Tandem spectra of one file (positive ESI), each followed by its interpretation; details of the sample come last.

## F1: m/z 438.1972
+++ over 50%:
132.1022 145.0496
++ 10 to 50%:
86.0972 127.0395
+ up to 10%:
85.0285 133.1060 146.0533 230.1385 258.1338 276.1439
Ion formula C18H32NO11+; adduct and structure open. It comes off at 0.4 min.
Peak assignments: 86.0972: C5H12N+; 127.0395: C6H7O3+; 132.1022: C6H14NO2+; 145.0496: C6H9O4+; 230.1385: C11H20NO4+; 258.1338: C12H20NO5+; 276.1439: C12H22NO6+

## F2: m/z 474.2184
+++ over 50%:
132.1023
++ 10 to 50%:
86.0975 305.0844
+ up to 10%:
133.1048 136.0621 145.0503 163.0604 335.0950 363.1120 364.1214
Ion formula C18H36NO13+; adduct and structure open. Another ion of the same compound would help confirm this. It comes off at 0.4 min.
Peak assignments: 86.0975: C5H12N+; 132.1023: C6H14NO2+; 136.0621: C4H10NO4+; 145.0503: C6H9O4+; 163.0604: C6H11O5+

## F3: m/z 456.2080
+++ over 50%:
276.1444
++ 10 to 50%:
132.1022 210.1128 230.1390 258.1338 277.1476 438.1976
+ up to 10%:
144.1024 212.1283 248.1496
Likely formula C18H33NO12 ([M+H]+, ion C18H34NO12+). It comes off at 0.4 min.
Peak assignments: 132.1022: C6H14NO2+; 144.1024: C7H14NO2+; 210.1128: C11H16NO3+; 212.1283: C11H18NO3+; 230.1390: C11H20NO4+; 248.1496: C11H22NO5+; 258.1338: C12H20NO5+; 276.1444: C12H22NO6+; 438.1976: C18H32NO11+
Structure candidates for C18H33NO12 [M+H]+, most likely first: CC(C)CC(NCC1(O)OCC(O)C(OC2OC(CO)C(O)C(O)C2O)C1O)C(=O)O: 0.23; CC(C)CC(NCC1(O)OC(CO)C(OC2OC(CO)C(O)C(O)C2O)C1O)C(=O)O: 0.13; something else: 0.64

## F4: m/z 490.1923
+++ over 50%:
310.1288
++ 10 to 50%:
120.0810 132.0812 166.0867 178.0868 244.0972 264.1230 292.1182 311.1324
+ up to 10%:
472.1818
Likely formula C21H31NO12 ([M+H]+, ion C21H32NO12+). Class: Carboxylic acids and derivatives. It comes off at 0.5 min.
Peak assignments: 120.0810: C8H10N+; 132.0812: C9H10N+; 166.0867: C9H12NO2+; 178.0868: C10H12NO2+; 244.0972: C14H14NO3+; 264.1230: C14H18NO4+; 292.1182: C15H18NO5+; 310.1288: C15H20NO6+; 472.1818: C21H30NO11+
Structure candidates for C21H31NO12 [M+H]+, most likely first: O=C(O)C(Cc1ccccc1)NCC1(O)OCC(O)C(OC2OC(CO)C(O)C(O)C2O)C1O: 0.24; O=C(O)C(Cc1ccccc1)NCC1(O)OC(CO)C(OC2OC(CO)C(O)C(O)C2O)C1O (in silico): 0.06; something else: 0.70

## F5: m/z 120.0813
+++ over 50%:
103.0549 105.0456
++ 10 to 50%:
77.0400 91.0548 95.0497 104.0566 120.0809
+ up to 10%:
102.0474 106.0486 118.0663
Ion formula C8H10N+; adduct and structure open. It comes off at 0.5 min.
Peak assignments: 77.0400: C6H5+; 91.0548: C7H7+; 103.0549: C8H7+; 120.0809: C8H10N+ precursor

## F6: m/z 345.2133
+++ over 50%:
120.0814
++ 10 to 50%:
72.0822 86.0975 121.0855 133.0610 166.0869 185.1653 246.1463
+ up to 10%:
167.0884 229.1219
Likely formula C15H28N4O5 ([M+H]+, ion C15H29N4O5+). Class: Polypeptides. It comes off at 0.6 min.
Peak assignments: 72.0822: C4H10N+; 86.0975: C5H12N+; 120.0814: C8H10N+; 133.0610: C4H9N2O3+; 166.0869: C9H12NO2+; 185.1653: C10H21N2O+; 246.1463: C10H20N3O4+
Structure candidates for C15H28N4O5 [M+H]+, most likely first: Val-Leu-Asn, CC(C)CC(NC(=O)C(N)C(C)C)C(=O)NC(CC(N)=O)C(=O)O: 0.07; Val-Ile-Asn, CCC(C)C(NC(=O)C(N)C(C)C)C(=O)NC(CC(N)=O)C(=O)O: 0.04; something else: 0.89

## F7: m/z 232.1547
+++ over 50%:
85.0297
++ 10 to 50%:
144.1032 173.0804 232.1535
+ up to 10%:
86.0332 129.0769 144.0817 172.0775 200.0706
acylcarnitine; CAR 4:0; C11H21NO4; [M+H]+. Branching and the place of the chain on the backbone are not determined. It comes off at 0.6 min.
Peak assignments: 85.0297: C4H5O2+; 144.1032: C7H14NO2+; 173.0804: C8H13O4+; 232.1535: C11H22NO4+ precursor

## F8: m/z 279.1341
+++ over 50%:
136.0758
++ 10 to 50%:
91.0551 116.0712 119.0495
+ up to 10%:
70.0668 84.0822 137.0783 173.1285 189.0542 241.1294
C14H18N2O4, [M+H]+: tyrosyl-proline or an isomer (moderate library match). NC(Cc1ccc(O)cc1)C(=O)N1CCCC1C(=O)O. Class: Organic acids and derivatives / Carboxylic acids and derivatives. It comes off at 0.6 min.
Peak assignments: 70.0668: C4H8N+; 91.0551: C7H7+; 116.0712: C5H10NO2+; 119.0495: C8H7O+; 136.0758: C8H10NO+

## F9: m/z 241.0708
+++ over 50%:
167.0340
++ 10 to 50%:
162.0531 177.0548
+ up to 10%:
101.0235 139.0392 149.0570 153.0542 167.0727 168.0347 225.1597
Likely formula C11H12O6 ([M+H]+, ion C11H13O6+). It comes off at 0.7 min.
Peak assignments: 101.0235: C4H5O3+; 139.0392: C7H7O3+; 153.0542: C8H9O3+; 167.0340: C8H7O4+; 177.0548: C10H9O3+

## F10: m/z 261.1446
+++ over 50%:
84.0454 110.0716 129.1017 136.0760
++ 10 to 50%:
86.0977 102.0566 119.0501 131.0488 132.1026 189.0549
Likely formula C11H20N2O5 ([M+H]+, ion C11H21N2O5+). Class: Carboxylic acids and derivatives. It comes off at 0.7 min.
Peak assignments: 84.0454: C4H6NO+; 86.0977: C5H12N+; 102.0566: C4H8NO2+; 119.0501: C8H7O+; 129.1017: C6H13N2O+; 131.0488: C9H7O+; 132.1026: C6H14NO2+; 136.0760: C8H10NO+

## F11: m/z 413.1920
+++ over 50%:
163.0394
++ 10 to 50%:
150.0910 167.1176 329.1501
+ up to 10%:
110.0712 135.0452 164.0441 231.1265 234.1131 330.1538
Likely formula C19H28N2O8 ([M+H]+, ion C19H29N2O8+). It comes off at 0.8 min.
Peak assignments: 135.0452: C8H7O2+; 150.0910: C9H12NO+; 163.0394: C9H7O3+; 167.1176: C9H15N2O+; 234.1131: C13H16NO3+; 329.1501: C18H21N2O4+
Structure candidates for C19H28N2O8 [M+H]+, most likely first: O=C(C=Cc1ccc(O)c(O)c1)NCCCCNCC(=O)C(O)C(O)C(O)CO (in silico): 0.17; something else: 0.83

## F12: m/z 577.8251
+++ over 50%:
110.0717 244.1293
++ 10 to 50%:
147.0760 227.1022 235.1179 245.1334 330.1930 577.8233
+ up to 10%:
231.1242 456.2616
No confident match or formula. It comes off at 0.9 min.

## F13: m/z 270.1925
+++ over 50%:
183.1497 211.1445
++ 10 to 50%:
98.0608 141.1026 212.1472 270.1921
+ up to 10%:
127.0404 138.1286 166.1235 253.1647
Likely formula C12H23N5O2 ([M+H]+, ion C12H24N5O2+). Class: Carboxylic acids and derivatives. It comes off at 0.9 min.
Peak assignments: 98.0608: C5H8NO+; 138.1286: C9H16N+; 141.1026: C7H13N2O+; 166.1235: C10H16NO+; 183.1497: C10H19N2O+; 211.1445: C11H19N2O2+; 253.1647: C12H21N4O2+; 270.1921: C12H24N5O2+ precursor
Structure candidates for C12H23N5O2 [M+H]+, most likely first: cyclo(L-Leu-Arg), CC(C)CC1NC(=O)C(CCCNC(=N)N)NC1=O: 0.44; CCC(C)C1NC(=O)C(CCCNC(=N)N)NC1=O (in silico): 0.07; something else: 0.49

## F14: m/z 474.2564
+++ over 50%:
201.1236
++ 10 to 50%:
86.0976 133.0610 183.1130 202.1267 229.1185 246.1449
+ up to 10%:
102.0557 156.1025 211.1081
Ion formula C20H36N5O8+; adduct and structure open. It comes off at 0.9 min.
Peak assignments: 86.0976: C5H12N+; 102.0557: C4H8NO2+; 133.0610: C4H9N2O3+; 156.1025: C8H14NO2+; 183.1130: C9H15N2O2+; 201.1236: C9H17N2O3+; 211.1081: C10H15N2O3+; 229.1185: C10H17N2O4+; 246.1449: C10H20N3O4+

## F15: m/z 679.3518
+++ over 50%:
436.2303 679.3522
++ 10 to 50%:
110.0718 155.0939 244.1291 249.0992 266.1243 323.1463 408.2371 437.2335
Likely formula C29H46N10O9 ([M+H]+, ion C29H47N10O9+). Class: Polypeptides. It comes off at 1.0 min.
Peak assignments: 110.0718: C5H8N3+; 155.0939: C6H11N4O+; 679.3522: C29H47N10O9+ precursor
Structure candidates for C29H46N10O9 [M+H]+, most likely first: CC(C)CC(NC(=O)CNC(=O)C(CCC(N)=O)NC(=O)C(N)Cc1cnc[nH]1)C(=O)N1CCCC1C(=O)NC(CCC(N)=O)C(=O)O: 0.46; CCC(C)C(NC(=O)CNC(=O)C(CCC(N)=O)NC(=O)C(N)Cc1cnc[nH]1)C(=O)N1CCCC1C(=O)NC(CCC(N)=O)C(=O)O (in silico): 0.05; something else: 0.49

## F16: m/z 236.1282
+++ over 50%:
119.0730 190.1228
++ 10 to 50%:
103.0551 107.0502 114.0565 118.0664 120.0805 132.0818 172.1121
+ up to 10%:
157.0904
Best formula C13H17NO3 as [M+H]+; not identified further. It comes off at 1.0 min.
Peak assignments: 103.0551: C8H7+; 107.0502: C7H7O+; 114.0565: C5H8NO2+; 118.0664: C8H8N+; 120.0805: C8H10N+; 132.0818: C9H10N+; 172.1121: C12H14N+; 190.1228: C12H16NO+

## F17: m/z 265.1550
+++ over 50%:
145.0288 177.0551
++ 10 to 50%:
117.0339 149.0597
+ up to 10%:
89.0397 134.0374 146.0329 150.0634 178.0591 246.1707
Feruloylputrescine, C14H20N2O3, [M+H]+, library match (level 2). SMILES COc1cc(C=CC(=O)NCCCCN)ccc1O A positional isomer or stereoisomer could give the same spectrum. Class: Cinnamic acids and derivatives. It comes off at 1.0 min.
Peak assignments: 89.0397: C7H5+; 117.0339: C8H5O+; 145.0288: C9H5O2+; 149.0597: C9H9O2+; 177.0551: C10H9O3+ feruloyl acylium

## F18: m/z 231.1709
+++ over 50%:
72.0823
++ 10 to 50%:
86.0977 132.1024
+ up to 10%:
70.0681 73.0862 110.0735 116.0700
Likely formula C11H22N2O3 ([M+H]+, ion C11H23N2O3+). Class: Carboxylic acids and derivatives. It comes off at 1.1 min.
Peak assignments: 72.0823: C4H10N+; 86.0977: C5H12N+; 116.0700: C5H10NO2+; 132.1024: C6H14NO2+

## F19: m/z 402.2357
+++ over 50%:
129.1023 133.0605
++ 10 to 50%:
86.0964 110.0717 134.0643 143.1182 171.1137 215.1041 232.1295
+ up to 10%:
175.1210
Likely formula C17H31N5O6 ([M+H]+, ion C17H32N5O6+). Class: Polypeptides. It comes off at 1.2 min.
Peak assignments: 86.0964: C5H12N+; 110.0717: C5H8N3+; 129.1023: C6H13N2O+; 133.0605: C4H9N2O3+; 143.1182: C7H15N2O+; 171.1137: C8H15N2O2+; 215.1041: C9H15N2O4+; 232.1295: C9H18N3O4+
Structure candidates for C17H31N5O6 [M+H]+, most likely first: CC(C)CC(N)C(=O)NCC(=O)NC(C(=O)NC(CC(N)=O)C(=O)O)C(C)C (in silico): 0.07; CCC(C)C(N)C(=O)NCC(=O)NC(C(=O)NC(CC(N)=O)C(=O)O)C(C)C (in silico): 0.06; something else: 0.87

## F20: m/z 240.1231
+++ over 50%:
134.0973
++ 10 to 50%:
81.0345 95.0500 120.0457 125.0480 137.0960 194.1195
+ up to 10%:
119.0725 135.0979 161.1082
Tentative composition C12H18NO4+. It comes off at 1.2 min.
Peak assignments: 81.0345: C5H5O+; 95.0500: C6H7O+; 120.0457: C7H6NO+; 134.0973: C9H12N+; 137.0960: C9H13O+; 194.1195: C11H16NO2+

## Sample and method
Source given for the study: food metagenome
Instrument: maXis
Study design: A test dataset of diverse food samples (plant, meat, dairy, fish, processed foods) analysed by untargeted LC-MS/MS for a food ontology and metabolomics workshop. Each run is a different food item; no experimental intervention is designed.
Preparation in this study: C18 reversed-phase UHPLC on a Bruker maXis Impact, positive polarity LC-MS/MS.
Method: maXis Impact C18 RP-UHPLC positive mode
Material: home made stuffed peppers (cumin, salt, pepper, creamcheese, chedar cheese, mozerella cheese, bacon, jalipino peppers)
Setting: food
Title: GFOP CMI workshop test data
Accession: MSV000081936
